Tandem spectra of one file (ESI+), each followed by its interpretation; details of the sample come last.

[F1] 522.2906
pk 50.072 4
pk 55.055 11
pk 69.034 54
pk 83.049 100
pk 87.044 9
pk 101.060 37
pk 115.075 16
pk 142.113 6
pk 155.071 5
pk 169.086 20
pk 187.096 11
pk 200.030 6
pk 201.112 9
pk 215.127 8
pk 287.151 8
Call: Ion C24H44NO11+, likely [M+NH4]+ of C24H40O11; structure open. Likely class: Carboxylic acids and derivatives. Observed at 348 s.
Peak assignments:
m/z 55.055 C4H7+
m/z 69.034 C4H5O+
m/z 83.049 C5H7O+
m/z 87.044 C4H7O2+
m/z 101.060 C5H9O2+
m/z 115.075 C6H11O2+
m/z 155.071 C8H11O3+
m/z 169.086 C9H13O3+
m/z 187.096 C9H15O4+
m/z 201.112 C10H17O4+
m/z 215.127 C11H19O4+

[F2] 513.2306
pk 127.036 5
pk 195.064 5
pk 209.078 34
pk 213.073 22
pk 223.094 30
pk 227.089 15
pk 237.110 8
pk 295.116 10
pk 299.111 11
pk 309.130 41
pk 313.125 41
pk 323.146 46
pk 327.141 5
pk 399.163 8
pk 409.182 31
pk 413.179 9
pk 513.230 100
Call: Ion C23H38NaO11+, likely [M+Na]+ of C23H38O11; structure open. Observed at 329 s.
Peak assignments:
m/z 127.036 C4H8NaO3+
m/z 195.064 C8H12NaO4+
m/z 209.078 C9H14NaO4+
m/z 213.073 C8H14NaO5+
m/z 223.094 C10H16NaO4+
m/z 227.089 C9H16NaO5+
m/z 237.110 C11H18NaO4+
m/z 295.116 C13H20NaO6+
m/z 299.111 C12H20NaO7+
m/z 309.130 C14H22NaO6+
m/z 313.125 C13H22NaO7+
m/z 323.146 C15H24NaO6+
m/z 327.141 C14H24NaO7+
m/z 399.163 C17H28NaO9+
m/z 409.182 C19H30NaO8+
m/z 413.179 C18H30NaO9+
m/z 513.230 C23H38NaO11+ precursor

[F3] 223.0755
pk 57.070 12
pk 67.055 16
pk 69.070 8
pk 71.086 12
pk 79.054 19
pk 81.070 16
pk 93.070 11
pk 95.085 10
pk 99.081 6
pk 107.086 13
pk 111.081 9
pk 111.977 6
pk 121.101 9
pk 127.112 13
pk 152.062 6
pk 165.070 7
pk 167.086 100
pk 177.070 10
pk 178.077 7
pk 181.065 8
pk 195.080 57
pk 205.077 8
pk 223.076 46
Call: Composition C15H11O2+; not identified further. Observed at 379 s.
Peak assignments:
m/z 165.070 C13H9+ loss of C2H2O2
m/z 167.086 C13H11+ loss of C2O2
m/z 177.070 C14H9+ loss of CH2O2
m/z 181.065 C13H9O+ loss of C2H2O
m/z 195.080 C14H11O+ loss of CO
m/z 223.076 C15H11O2+ precursor

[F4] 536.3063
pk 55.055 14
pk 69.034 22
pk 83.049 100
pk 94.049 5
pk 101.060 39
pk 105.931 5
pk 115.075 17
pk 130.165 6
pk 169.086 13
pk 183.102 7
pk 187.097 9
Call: Ion C25H46NO11+, likely [M+NH4]+ of C25H42O11; structure open. Observed at 365 s.
Peak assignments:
m/z 55.055 C4H7+
m/z 69.034 C4H5O+
m/z 83.049 C5H7O+
m/z 101.060 C5H9O2+
m/z 115.075 C6H11O2+
m/z 169.086 C9H13O3+
m/z 183.102 C10H15O3+
m/z 187.097 C9H15O4+

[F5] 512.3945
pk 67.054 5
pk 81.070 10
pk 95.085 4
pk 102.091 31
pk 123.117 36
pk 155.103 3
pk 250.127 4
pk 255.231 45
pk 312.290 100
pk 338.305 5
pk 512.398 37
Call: Ion formula probably C29H54NO6+. Observed at 403 s.
Peak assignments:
m/z 67.054 C5H7+
m/z 81.070 C6H9+
m/z 102.091 C5H12NO+
m/z 123.117 C9H15+
m/z 255.231 C16H31O2+
m/z 312.290 C19H38NO2+
m/z 338.305 C21H40NO2+
m/z 512.398 C29H54NO6+ precursor

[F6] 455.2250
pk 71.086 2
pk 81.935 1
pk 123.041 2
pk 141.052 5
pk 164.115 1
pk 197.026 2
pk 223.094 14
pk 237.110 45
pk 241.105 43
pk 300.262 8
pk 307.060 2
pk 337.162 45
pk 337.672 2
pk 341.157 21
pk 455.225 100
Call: Ion C21H36NaO9+, likely [M+Na]+ of C21H36O9; structure open. Observed at 346 s.
Peak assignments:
m/z 123.041 C5H8NaO2+
m/z 141.052 C5H10NaO3+
m/z 223.094 C10H16NaO4+
m/z 237.110 C11H18NaO4+
m/z 241.105 C10H18NaO5+
m/z 337.162 C16H26NaO6+
m/z 341.157 C15H26NaO7+
m/z 455.225 C21H36NaO9+ precursor

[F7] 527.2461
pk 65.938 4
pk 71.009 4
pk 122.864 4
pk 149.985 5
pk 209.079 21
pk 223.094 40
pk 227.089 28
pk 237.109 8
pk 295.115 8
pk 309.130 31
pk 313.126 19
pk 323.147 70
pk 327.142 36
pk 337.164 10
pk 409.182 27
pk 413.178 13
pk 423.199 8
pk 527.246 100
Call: Ion C24H40NaO11+, likely [M+Na]+ of C24H40O11; structure open. Observed at 348 s.
Peak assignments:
m/z 209.079 C9H14NaO4+
m/z 223.094 C10H16NaO4+
m/z 227.089 C9H16NaO5+
m/z 237.109 C11H18NaO4+
m/z 295.115 C13H20NaO6+
m/z 313.126 C13H22NaO7+
m/z 323.147 C15H24NaO6+
m/z 327.142 C14H24NaO7+
m/z 409.182 C19H30NaO8+
m/z 413.178 C18H30NaO9+
m/z 423.199 C20H32NaO8+
m/z 527.246 C24H40NaO11+ precursor

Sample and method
Source given for the study: environmental samples
Acquired on: Q Exactive
Preparation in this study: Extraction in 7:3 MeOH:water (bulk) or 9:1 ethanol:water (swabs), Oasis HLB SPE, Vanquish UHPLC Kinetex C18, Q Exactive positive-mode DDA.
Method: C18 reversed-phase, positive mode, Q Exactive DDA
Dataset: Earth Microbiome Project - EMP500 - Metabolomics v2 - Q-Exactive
Tags: Earth Microbiome Project, Sequencing, Soil, Sediment, Animal, Water
